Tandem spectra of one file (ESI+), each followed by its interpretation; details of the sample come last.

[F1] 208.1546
55.0183 42 C3H3O+
73.0649 585 C4H9O+
74.0683 37
84.9597 346
91.0541 41 C7H7+
93.0333 55 C6H5O+
93.0698 52 C7H9+
99.0439 31
101.0597 999 C5H9O2+
102.0629 73
102.9702 76
105.0698 31
106.0412 106
109.0648 117 C7H9O+ (C2H13NO3 lost)
120.9806 32
121.0648 144
125.0597 62
125.9863 61
131.1066 57 C7H15O2+ (C2H7NO2 lost)
143.9968 167
145.1012 114
147.1169 35
149.0597 223
153.0910 46
163.1116 115
177.0544 113
181.0860 42
191.1066 180
Call: Ion C9H22NO4+, likely [M+NH4]+ of C9H18O4; structure open. Eluted at 165 s.
Structure candidates for C9H18O4 [M+NH4]+, most likely first: 0.18 1-(1-methoxypropan-2-yloxy)propan-2-yl acetate, COCC(C)OCC(C)OC(C)=O; 0.06 2-(1-methoxypropan-2-yloxy)propyl acetate, COCC(C)OC(C)COC(C)=O; 0.76 other

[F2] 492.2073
71.0493 134 C4H7O+
113.0597 42 C6H9O2+
127.0391 33
127.0753 176 C7H11O2+
131.0704 77 C6H11O3+
145.0859 999 C7H13O3+
146.0893 85
191.0941 43
Call: Ion C21H34NO12+, likely [M+NH4]+ of C21H30O12; structure open. Eluted at 162 s.

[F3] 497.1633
89.0597 23 C4H9O2+
107.0491 297 C7H7O+
108.0525 45
125.0211 29 C4H6NaO3+
133.0649 61 C9H9O+
134.0681 10
147.0807 31 C10H11O+
151.0391 12 C8H7O3+
153.0523 15 C6H10NaO3+
161.0962 13 C11H13O+
162.0287 24
169.0471 43 C6H10NaO4+
181.0496 27 C9H9O4+
187.1118 56 C13H15O+
188.1152 22
213.0733 55 C8H14NaO5+
255.0832 19 C10H16NaO6+
281.1526 36
282.1568 14
304.0909 13
325.0879 11
341.1208 15
357.1155 59
367.0998 22
437.1422 47 C19H26NaO10+ (C2H4O2 lost)
438.1448 12
447.3474 13
497.1634 999 C21H30NaO12+ precursor
Call: Ion C21H30NaO12+, likely [M+Na]+ of C21H30O12; structure open. Eluted at 161 s.

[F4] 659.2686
89.0598 42 C4H9O2+
107.0491 115 C7H7O+
137.0600 43 C8H9O2+
155.0703 48 C8H11O3+
181.0494 999 C9H9O4+
182.0557 105
199.0601 56 C9H11O5+
Call: Ion formula C34H43O13+; adduct and structure open. Eluted at 189 s.

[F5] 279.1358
79.0550 42 C6H7+
81.0707 50 C6H9+
105.0708 42 C8H9+
107.0492 139 C7H7O+
107.0867 45 C8H11+
108.0453 40
109.0295 42 C6H5O2+
109.0659 48 C7H9O+
109.1025 41 C8H13+
116.0636 61
117.0699 91 C9H9+
121.0662 38
123.0453 42 C7H7O2+
123.0819 51
124.0869 102
129.0714 46
131.0507 61
133.0664 51
135.0822 91
145.0664 52
147.0819 38
149.0253 115
156.0113 73
199.0756 92 C13H11O2+ (C6H8 lost)
204.0438 177
211.0753 678 C14H11O2+ (C5H8 lost)
212.0822 104
214.9255 47
215.9239 42
223.0791 89
225.0908 589 C15H13O2+ (C4H6 lost)
226.0938 118
237.0907 538 C16H13O2+ (C3H6 lost)
238.0987 120
251.1094 43
279.1367 999 C19H19O2+ precursor
Call: Ion formula C19H19O2+; adduct and structure open. May be an in-source fragment. Eluted at 180 s.

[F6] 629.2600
89.0604 56 C4H9O2+
107.0490 285 C7H7O+
133.0667 67
137.0617 71
151.0388 999 C8H7O3+
152.0421 96
167.0702 153 C9H11O3+
169.0496 113 C8H9O4+
181.0493 204 C9H9O4+
187.1139 53
191.0730 55
313.0935 45 C14H17O8+
Call: Ion formula C33H41O12+; adduct and structure open. Eluted at 195 s.

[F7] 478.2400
69.0344 36
81.0705 31
83.0499 33
85.0284 142 C4H5O2+
89.0596 60 C4H9O2+
95.0864 32
99.0449 42 C5H7O2+
107.0492 103 C7H7O+
125.0961 63 C8H13O+
127.0405 36
133.0874 38
145.0497 57 C6H9O4+
176.0854 46
181.0517 46
189.1297 33
197.0597 96 C13H9O2+
199.0764 56 C13H11O2+
211.0754 480 C14H11O2+
212.0789 95
213.0929 31
225.0909 140 C15H13O2+
239.1064 58 C16H15O2+
246.0916 30
281.1103 31
281.1238 50 C11H21O8+
281.1527 999 C19H21O2+
282.1560 243
299.1686 39
447.3467 57
Call: Ion C25H36NO8+, likely [M+NH4]+ of C25H32O8; structure open. Eluted at 202 s.

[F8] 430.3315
71.0501 92 C4H7O+
81.0706 110 C6H9+
85.0651 62 C5H9O+
93.0708 101 C7H9+
95.0499 139 C6H7O+
95.0864 98 C7H11+
99.0449 248 C5H7O2+
107.0866 106 C8H11+
109.0660 140 C7H9O+
109.1017 78 C8H13+
111.0816 98 C7H11O+
121.1023 54 C9H13+
123.0819 143
125.0612 121
125.0960 218 C8H13O+
127.0767 149 C7H11O2+
127.1134 105
128.0706 160 C6H10NO2+
135.0819 106
137.0613 52
143.1087 106
149.0983 92
151.0769 95
153.0911 174 C9H13O2+
155.1090 111
163.1136 93
165.0925 82
167.1087 81
181.1236 49 C11H17O2+
183.1376 158 C11H19O2+
209.1172 332 C12H17O3+
361.2423 92
377.2386 114
379.2510 171
395.2476 86
430.3314 999 C27H44NO3+ precursor
Call: Ion formula C27H44NO3+; adduct and structure open. Eluted at 191 s.

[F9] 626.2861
85.0291 82 C4H5O2+
87.0446 73 C4H7O2+
97.0293 114 C5H5O2+
99.0814 113 C6H11O+
107.0502 144 C7H7O+
115.0391 130 C5H7O3+
133.0499 155 C5H9O4+
133.0656 43 C9H9O+
151.0400 68 C8H7O3+
167.0716 30
175.0366 131
181.0519 123
205.0476 193
211.0790 35
219.0653 87 C12H11O4+
223.0786 110
232.0736 99
237.0941 138
251.1093 90
261.1302 38
279.1370 663 C19H19O2+
280.1447 116
297.1168 59 C11H21O9+
297.1473 999 C19H21O3+
298.1510 264
315.1633 94 C12H27O9+
321.1531 125 C14H25O8+
339.1635 40 C14H27O9+
345.1514 32
363.1642 44 C16H27O9+
375.1651 71 C17H27O9+
385.1307 40 C14H25O12+
399.1444 73
447.3549 76
Call: Ion C30H44NO13+, likely [M+NH4]+ of C30H40O13; structure open. Class: Lignan glycosides. Eluted at 167 s.

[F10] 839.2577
81.0342 50 C5H5O+
151.0389 589 C8H7O3+
152.0442 60
169.0494 90 C8H9O4+
181.0494 999 C9H9O4+
182.0557 113
185.0813 64 C9H13O4+
275.0901 79 C15H15O5+
295.0848 38
313.0963 46
447.3542 45
Call: Ion C38H47O21+, likely [M+H]+ of C38H46O21; structure open. Eluted at 170 s.

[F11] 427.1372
59.0498 8
69.0341 8
71.0497 10
93.0703 10
95.0498 11 C6H7O+
97.0654 11 C6H9O+
99.0449 22 C5H7O2+
100.1129 10
107.0862 10
109.0660 24 C7H9O+
109.1022 9
119.0863 8
123.0818 20 C8H11O+
125.0977 26
127.0764 9
135.0817 10
137.0973 9
149.0972 8
153.0921 9
167.0721 25
201.0545 8
217.0497 10
230.0546 248
231.0593 45
232.0703 198
233.0787 24
234.0898 9
427.1365 999 C21H24NaO8+ precursor
Call: Ion C21H24NaO8+, likely [M+Na]+ of C21H24O8; structure open. Eluted at 177 s.
Structure candidates for C21H24O8 [M+Na]+, most likely first: 0.07 COC(=O)C=Cc1ccc(OC(CO)C(O)c2ccc(O)c(OC)c2)c(OC)c1; 0.05 armaosigenin, COc1cc(C(O)C(CO)Oc2c(OC)cc(C=CC=O)cc2OC)ccc1O; 0.88 other

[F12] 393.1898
103.0543 33
107.0491 40 C7H7O+
131.0493 116 C9H7O+
133.0649 47 C9H9O+
135.0805 52 C9H11O+
137.0599 999 C8H9O2+
138.0632 82
149.0233 58 C8H5O3+
151.0753 102 C9H11O2+
163.0753 485 C10H11O2+
164.0789 58
167.0703 650 C9H11O3+
168.0735 78
175.0755 68 C11H11O2+
187.0755 33
189.0910 38
193.0862 53 C11H13O3+
203.1067 50 C13H15O2+
393.1884 168 C21H29O7+ precursor
Call: Ion C21H29O7+, likely [M+H]+ of C21H28O7; structure open. Eluted at 157 s.
Structure candidates for C21H28O7 [M+H]+, most likely first: 0.44 COc1cc(CC(CO)C(CO)Cc2cc(OC)c(O)c(OC)c2)ccc1O; 0.56 other

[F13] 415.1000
71.0498 62 C4H7O+
81.0704 66 C6H9+
85.0653 58 C5H9O+
93.0706 73 C7H9+
95.0498 150 C6H7O+
95.0861 61 C7H11+
97.0652 59 C6H9O+
99.0439 313 C5H7O2+
107.0501 193 C7H7O+
109.0658 153 C7H9O+
119.0869 67
121.0657 59 C8H9O+
123.0447 84 C7H7O2+
123.0810 152 C8H11O+
125.0612 170
137.0602 64 C8H9O2+
149.0974 58
153.0928 84
155.0723 62
163.1136 60
167.0722 315
176.0462 60
181.0495 300 C9H9O4+
183.1032 92
191.0721 73
191.1075 61 C12H15O2+
193.0872 62 C11H13O3+
201.0550 172 C12H9O3+
205.0890 183
209.1207 167
218.0569 69
220.0336 824
221.0410 68 C9H10NaO5+
363.1850 74
397.1335 62
415.0992 999 C19H20NaO9+ precursor
Call: Ion C19H20NaO9+, likely [M+Na]+ of C19H20O9; structure open. Eluted at 165 s.
Structure candidates for C19H20O9 [M+Na]+, most likely first: 0.09 COc1cc(C(=O)C(CO)Oc2c(OC)cc(C(=O)O)cc2OC)ccc1O (in silico); 0.03 COc1cc(C(=O)COC(=O)c2cc(OC)c(O)c(OC)c2)cc(OC)c1O; 0.88 other

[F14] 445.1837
69.0341 19 C4H5O+
85.0292 55 C4H5O2+
93.0706 18 C7H9+
95.0497 42 C6H7O+
97.0287 17 C5H5O2+
97.0652 19 C6H9O+
99.0450 71 C5H7O2+
103.0396 40 C4H7O3+
105.0707 20 C8H9+
107.0489 80 C7H7O+
109.1021 19 C8H13+
115.0400 22 C5H7O3+
123.0448 22 C7H7O2+
123.0815 24 C8H11O+
125.0608 24 C7H9O2+
127.0390 105 C6H7O3+
127.0762 26 C7H11O2+
133.0504 24 C5H9O4+
133.0667 47
135.0818 17 C9H11O+
137.0610 19 C8H9O2+
141.0924 20
143.1077 18 C8H15O2+
145.0513 50
151.0771 22
155.1081 20
163.0620 20
163.0759 17 C10H11O2+
167.0724 18
167.1085 42
181.0510 18 C9H9O4+
207.1400 17
209.1190 17
220.0378 51
393.2321 20
445.1829 999 C22H30NaO8+ precursor
Call: Ion C22H30NaO8+, likely [M+Na]+ of C22H30O8; structure open. Another ion of the same compound would help confirm this. Eluted at 162 s.

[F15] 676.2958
107.0490 168 C7H7O+
133.0665 41
155.0722 45
165.0934 32
181.0495 999 C9H9O4+
182.0528 117
187.1142 46
199.0632 69
343.1075 52
447.3546 35
Call: Ion C34H46NO13+, likely [M+NH4]+ of C34H42O13; structure open. Eluted at 193 s.
Structure candidates for C34H42O13 [M+NH4]+, most likely first: 0.17 COc1cc(C(=O)OCC2OC(OC(CCc3ccc(O)cc3)CC(O)CCc3ccc(O)cc3)C(O)C(O)C2O)cc(OC)c1O (in silico); 0.83 other

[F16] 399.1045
71.0496 97 C4H7O+
71.0856 306 C5H11+
83.0495 101 C5H7O+
85.1021 205 C6H13+
93.0706 206 C7H9+
95.0495 101 C6H7O+
97.0653 83 C6H9O+
99.0440 362 C5H7O2+
101.0606 247 C5H9O2+
107.0865 177 C8H11+
109.0660 267 C7H9O+
109.1019 83 C8H13+
111.0451 200 C6H7O2+
121.0659 90 C8H9O+
123.0450 214 C7H7O2+
123.0817 235 C8H11O+
125.0972 169 C8H13O+
127.0768 278
129.0560 221
137.0610 104 C8H9O2+
147.0669 165
151.0409 299
151.0765 98 C9H11O2+
153.0930 82
165.0924 103
167.0715 99 C9H11O3+
181.0491 428 C9H9O4+
183.1039 232
201.0555 239 C12H9O3+
204.0394 712
218.0579 195
347.1902 214
355.1236 167
365.2012 106
377.1447 191
399.1046 999 C19H20NaO8+ precursor
Call: Ion C19H20NaO8+, likely [M+Na]+ of C19H20O8; structure open. Eluted at 183 s.

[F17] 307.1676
107.0490 999 C7H7O+
108.0524 83
121.0646 48 C8H9O+
131.0492 816 C9H7O+
132.0525 96
133.0648 246 C9H9O+
147.0804 149 C10H11O+
159.0803 209 C11H11O+
160.0834 31
171.0803 36
173.0960 357 C12H13O+
174.0993 52
187.1117 331 C13H15O+
188.1152 50
189.1275 63 C13H17O+
213.1273 151 C15H17O+ (C6H6O lost)
290.2105 247
307.1697 210 C21H23O2+ precursor
Call: Ion formula C21H23O2+; adduct and structure open. Eluted at 191 s.

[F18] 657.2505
107.0491 137 C7H7O+
131.0497 31 C9H7O+
133.0648 103 C9H9O+
149.0598 75 C9H9O2+
155.0722 33
157.0646 51 C11H9O+
181.0494 999 C9H9O4+
182.0530 99
199.0602 45 C9H11O5+
Call: Level 3: related to the [M+H]+ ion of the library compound, O=C(CCc1ccc(O)cc1)CC(CCc1ccc(O)cc1)OC1OC(COC(=O)C=Cc2ccc(O)cc2)C(O)C(O)C1O, with +H2O2 (+34.0055 Da). That gives C34H40O13 ([M+H]+). Likely change: two hydroxyls across a double bond. Eluted at 198 s.

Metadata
Species: Homo sapiens
MS platform: Q Exactive
Preparation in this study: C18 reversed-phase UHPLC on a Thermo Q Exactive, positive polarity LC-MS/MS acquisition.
Method: C18 RP-UHPLC, positive mode, Q Exactive
Material: feces
Project: ONR HumanStudy
MassIVE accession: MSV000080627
